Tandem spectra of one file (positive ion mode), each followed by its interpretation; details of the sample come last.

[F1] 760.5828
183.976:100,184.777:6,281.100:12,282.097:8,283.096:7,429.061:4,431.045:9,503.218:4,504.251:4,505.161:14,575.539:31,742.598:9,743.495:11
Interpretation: The ion is C42H83NO8P+. Likely class: Glycerophospholipids. Observed at 30.5 min.
Fragment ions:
575.539 = C38H71O3+ (loss of C4H12NO5P)

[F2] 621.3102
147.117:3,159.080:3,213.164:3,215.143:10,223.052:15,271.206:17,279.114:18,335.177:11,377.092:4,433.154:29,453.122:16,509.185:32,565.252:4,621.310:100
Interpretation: C33H51O7P2+; most likely C33H50O7P2 as [M+H]+. No structure assigned. Likely class: Benzene and substituted derivatives. Observed at 34.5 min.
Fragment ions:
147.117 = C11H15+
159.080 = C11H11O+
213.164 = C16H21+
215.143 = C15H19O+
223.052 = C11H12O3P+
271.206 = C19H27O+
279.114 = C15H20O3P+
335.177 = C19H28O3P+
377.092 = C15H23O7P2+
433.154 = C19H31O7P2+ (loss of C14H20)
453.122 = C21H27O7P2+ (loss of C12H24)
509.185 = C25H35O7P2+ (loss of C8H16)
621.310 = C33H51O7P2+ (precursor)
Possible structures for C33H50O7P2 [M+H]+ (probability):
CC(C)(C)c1ccc(OP2OCC3(CO2)COP(=O)(Oc2ccc(C(C)(C)C)cc2C(C)(C)C)OC3)c(C(C)(C)C)c1: 30%
CC(C)(C)c1ccc(OP2(=O)OCC3(CO2)COP(=O)(c2ccc(C(C)(C)C)cc2C(C)(C)C)OC3)c(C(C)(C)C)c1 (in silico): 4%
something else: 66%

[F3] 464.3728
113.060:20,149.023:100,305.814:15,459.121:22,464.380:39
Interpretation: The ion is C28H50NO4+. Likely class: Benzene and substituted derivatives. Observed at 35.3 min.
Fragment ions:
113.060 = C6H9O2+
149.023 = C8H5O3+
Possible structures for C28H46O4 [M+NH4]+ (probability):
Didecyl phthalate, CCCCCCCCCCOC(=O)c1ccccc1C(=O)OCCCCCCCCCC: 27%
something else: 73%

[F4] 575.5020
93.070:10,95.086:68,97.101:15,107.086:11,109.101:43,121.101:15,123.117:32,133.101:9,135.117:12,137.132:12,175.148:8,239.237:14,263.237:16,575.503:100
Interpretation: The ion is C37H67O4+. Likely class: Glycerolipids. Observed at 43.5 min.
Fragment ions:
93.070 = C7H9+
95.086 = C7H11+
97.101 = C7H13+
107.086 = C8H11+
109.101 = C8H13+
121.101 = C9H13+
123.117 = C9H15+
133.101 = C10H13+
135.117 = C10H15+
137.132 = C10H17+
175.148 = C13H19+
239.237 = C16H31O+
263.237 = C18H31O+
575.503 = C37H67O4+ (precursor)

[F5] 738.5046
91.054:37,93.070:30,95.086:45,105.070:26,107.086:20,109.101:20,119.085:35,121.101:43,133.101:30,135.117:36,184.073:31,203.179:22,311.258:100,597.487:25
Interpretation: The ion is C41H73NO8P+. Likely class: Glycerophospholipids. Observed at 47.9 min.
Fragment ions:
91.054 = C7H7+
93.070 = C7H9+
95.086 = C7H11+
105.070 = C8H9+
107.086 = C8H11+
109.101 = C8H13+
119.085 = C9H11+
121.101 = C9H13+
133.101 = C10H13+
135.117 = C10H15+
184.073 = C5H15NO4P+
203.179 = C15H23+
311.258 = C19H35O3+
597.487 = C39H65O4+ (loss of C2H8NO4P)

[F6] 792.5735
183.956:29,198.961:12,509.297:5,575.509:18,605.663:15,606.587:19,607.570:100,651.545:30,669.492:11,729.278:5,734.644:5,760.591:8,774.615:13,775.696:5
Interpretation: phosphatidylserine; PS 36:0; C42H82NO10P; [M+H]+. Only the total of carbons and double bonds is known. Observed at 48.3 min.
Fragment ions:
651.545 = C40H76O4P+ (loss of C2H7NO6)

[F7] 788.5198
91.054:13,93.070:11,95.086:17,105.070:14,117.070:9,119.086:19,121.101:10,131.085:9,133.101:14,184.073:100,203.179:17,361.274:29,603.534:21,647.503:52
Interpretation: The ion is C45H75NO8P+. Likely class: Glycerophospholipids. Observed at 48.8 min.
Fragment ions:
91.054 = C7H7+
93.070 = C7H9+
95.086 = C7H11+
105.070 = C8H9+
117.070 = C9H9+
119.086 = C9H11+
121.101 = C9H13+
131.085 = C10H11+
133.101 = C10H13+
184.073 = C5H15NO4P+
203.179 = C15H23+
361.274 = C23H37O3+
603.534 = C39H71O4+ (loss of C6H4NO4P)
647.503 = C43H67O4+ (loss of C2H8NO4P)

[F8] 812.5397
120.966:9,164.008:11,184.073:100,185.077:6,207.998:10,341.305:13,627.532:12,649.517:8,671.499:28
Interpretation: C44H79NO10P+; most likely C44H78NO10P as [M+H]+. No structure assigned. Likely class: Glycerophospholipids. Observed at 51.7 min.
Fragment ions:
184.073 = C5H15NO4P+
341.305 = C21H41O3+
627.532 = C41H71O4+ (loss of C3H8NO6P)
671.499 = C38H72O7P+ (loss of C6H7NO3)

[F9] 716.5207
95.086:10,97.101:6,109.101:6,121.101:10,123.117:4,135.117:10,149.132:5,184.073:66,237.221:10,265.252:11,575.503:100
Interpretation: The ion is C39H75NO8P+. Likely class: Glycerophospholipids. Observed at 52.0 min.
Fragment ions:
95.086 = C7H11+
97.101 = C7H13+
109.101 = C8H13+
121.101 = C9H13+
123.117 = C9H15+
135.117 = C10H15+
149.132 = C11H17+
184.073 = C5H15NO4P+
237.221 = C16H29O+
265.252 = C18H33O+
575.503 = C37H67O4+ (loss of C2H8NO4P)

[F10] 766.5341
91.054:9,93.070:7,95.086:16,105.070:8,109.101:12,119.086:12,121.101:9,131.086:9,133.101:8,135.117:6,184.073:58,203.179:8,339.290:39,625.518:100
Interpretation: The ion is C43H77NO8P+. Observed at 52.4 min.
Fragment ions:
91.054 = C7H7+
93.070 = C7H9+
95.086 = C7H11+
105.070 = C8H9+
109.101 = C8H13+
119.086 = C9H11+
121.101 = C9H13+
131.086 = C10H11+
133.101 = C10H13+
135.117 = C10H15+
184.073 = C5H15NO4P+
203.179 = C15H23+
339.290 = C21H39O3+
625.518 = C41H69O4+ (loss of C2H8NO4P)

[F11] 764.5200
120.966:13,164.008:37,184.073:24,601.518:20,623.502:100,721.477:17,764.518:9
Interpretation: The ion is C41H76NNaO8P+. Likely class: Glycerophospholipids. Observed at 53.2 min.
Fragment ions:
164.008 = C2H8NNaO4P+
721.477 = C39H71NaO8P+ (loss of C2H5N)
764.518 = C41H76NNaO8P+ (precursor)

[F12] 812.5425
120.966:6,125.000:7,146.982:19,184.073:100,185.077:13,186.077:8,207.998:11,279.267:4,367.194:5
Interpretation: [M+H]+ of PS 38:4, C44H78NO10P. Observed at 53.8 min.
Fragment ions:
125.000 = C2H6O4P+
184.073 = C5H15NO4P+
279.267 = C19H35O+

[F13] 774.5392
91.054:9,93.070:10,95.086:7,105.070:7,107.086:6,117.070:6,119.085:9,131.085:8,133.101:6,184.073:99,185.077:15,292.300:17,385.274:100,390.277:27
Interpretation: The ion is C45H77NO7P+. Likely class: Glycerophospholipids. Observed at 54.6 min.
Fragment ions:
91.054 = C7H7+
93.070 = C7H9+
95.086 = C7H11+
105.070 = C8H9+
107.086 = C8H11+
117.070 = C9H9+
119.085 = C9H11+
131.085 = C10H11+
133.101 = C10H13+
184.073 = C5H15NO4P+
292.300 = C20H38N+
385.274 = C25H37O3+
390.277 = C20H41NO4P+

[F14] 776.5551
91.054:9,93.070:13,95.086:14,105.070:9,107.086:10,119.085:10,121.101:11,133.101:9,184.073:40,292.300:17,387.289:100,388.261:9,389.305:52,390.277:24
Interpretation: The ion is C45H79NO7P+. Likely class: Glycerophospholipids. Observed at 54.7 min.
Fragment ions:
91.054 = C7H7+
93.070 = C7H9+
95.086 = C7H11+
105.070 = C8H9+
107.086 = C8H11+
119.085 = C9H11+
121.101 = C9H13+
133.101 = C10H13+
184.073 = C5H15NO4P+
292.300 = C20H38N+
387.289 = C25H39O3+
388.261 = C20H39NO4P+
389.305 = C25H41O3+
390.277 = C20H41NO4P+

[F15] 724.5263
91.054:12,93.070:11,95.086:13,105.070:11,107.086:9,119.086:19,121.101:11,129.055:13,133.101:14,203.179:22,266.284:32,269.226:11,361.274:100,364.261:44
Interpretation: The ion is C41H75NO7P+. Observed at 54.8 min.
Fragment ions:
91.054 = C7H7+
93.070 = C7H9+
95.086 = C7H11+
105.070 = C8H9+
107.086 = C8H11+
119.086 = C9H11+
121.101 = C9H13+
129.055 = C6H9O3+
133.101 = C10H13+
203.179 = C15H23+
266.284 = C18H36N+
269.226 = C20H29+
361.274 = C23H37O3+
364.261 = C18H39NO4P+

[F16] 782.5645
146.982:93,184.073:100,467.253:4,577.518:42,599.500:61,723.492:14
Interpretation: The ion is C42H82NNaO8P+. Likely class: Glycerophospholipids. Observed at 55.2 min.
Fragment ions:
146.982 = C2H5NaO4P+
467.253 = C23H41NaO6P+
599.500 = C37H68NaO4+ (loss of C5H14NO4P)
723.492 = C39H73NaO8P+ (loss of C3H9N)

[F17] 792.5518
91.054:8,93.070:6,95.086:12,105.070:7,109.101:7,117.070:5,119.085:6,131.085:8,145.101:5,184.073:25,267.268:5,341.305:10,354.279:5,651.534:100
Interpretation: The ion is C45H79NO8P+. Observed at 55.2 min.
Fragment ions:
91.054 = C7H7+
93.070 = C7H9+
95.086 = C7H11+
105.070 = C8H9+
109.101 = C8H13+
117.070 = C9H9+
119.085 = C9H11+
131.085 = C10H11+
145.101 = C11H13+
184.073 = C5H15NO4P+
267.268 = C18H35O+
341.305 = C21H41O3+
354.279 = C24H36NO+
651.534 = C43H71O4+ (loss of C2H8NO4P)

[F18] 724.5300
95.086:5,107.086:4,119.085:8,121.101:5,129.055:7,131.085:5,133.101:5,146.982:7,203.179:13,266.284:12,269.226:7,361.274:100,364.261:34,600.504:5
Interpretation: The ion is C41H75NO7P+. Likely class: Glycerophospholipids. Observed at 56.0 min.
Fragment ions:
95.086 = C7H11+
107.086 = C8H11+
119.085 = C9H11+
121.101 = C9H13+
129.055 = C6H9O3+
131.085 = C10H11+
133.101 = C10H13+
203.179 = C15H23+
266.284 = C18H36N+
269.226 = C20H29+
361.274 = C23H37O3+
364.261 = C18H39NO4P+

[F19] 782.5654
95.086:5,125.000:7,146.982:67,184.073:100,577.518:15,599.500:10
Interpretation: The ion is C42H82NNaO8P+. Likely class: Glycerophospholipids. Observed at 56.3 min.
Fragment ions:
95.086 = C7H11+
146.982 = C2H5NaO4P+
599.500 = C37H68NaO4+ (loss of C5H14NO4P)

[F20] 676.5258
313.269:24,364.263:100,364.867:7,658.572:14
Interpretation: [M+H]+ of PE O-32:1, C37H74NO7P. Observed at 56.6 min.

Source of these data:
Source: Mus musculus
Mass spectrometer: LTQ Orbitrap Velos
Treatment: mock infection (PBS)
Method: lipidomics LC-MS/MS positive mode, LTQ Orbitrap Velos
Time: 1 days
Material: lung
Title: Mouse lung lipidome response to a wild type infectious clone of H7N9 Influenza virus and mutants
Tags: omics, lipidomics, H7N9
